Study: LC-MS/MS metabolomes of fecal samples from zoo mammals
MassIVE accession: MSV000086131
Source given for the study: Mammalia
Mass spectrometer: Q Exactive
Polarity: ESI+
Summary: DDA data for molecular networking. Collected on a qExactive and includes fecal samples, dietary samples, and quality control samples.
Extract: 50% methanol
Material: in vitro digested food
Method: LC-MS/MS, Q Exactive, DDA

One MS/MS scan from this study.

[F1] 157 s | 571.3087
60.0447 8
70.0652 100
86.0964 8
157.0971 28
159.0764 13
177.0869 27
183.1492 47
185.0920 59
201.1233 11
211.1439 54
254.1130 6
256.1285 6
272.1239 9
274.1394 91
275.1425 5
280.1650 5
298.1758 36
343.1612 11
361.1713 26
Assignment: Ion C25H43N6O9+, likely [M+H]+ of C25H42N6O9; structure open. Likely class: Polypeptides.
Fragment ions: 60.0447 = C2H6NO+; 70.0652 = C4H8N+; 86.0964 = C5H12N+; 157.0971 = C7H13N2O2+; 159.0764 = C6H11N2O3+; 177.0869 = C6H13N2O4+; 183.1492 = C10H19N2O+; 185.0920 = C8H13N2O3+; 201.1233 = C9H17N2O3+; 211.1439 = C11H19N2O2+; 254.1130 = C11H16N3O4+; 256.1285 = C11H18N3O4+; 272.1239 = C11H18N3O5+; 274.1394 = C11H20N3O5+; 280.1650 = C14H22N3O3+; 298.1758 = C14H24N3O4+; 343.1612 = C14H23N4O6+; 361.1713 = C14H25N4O7+
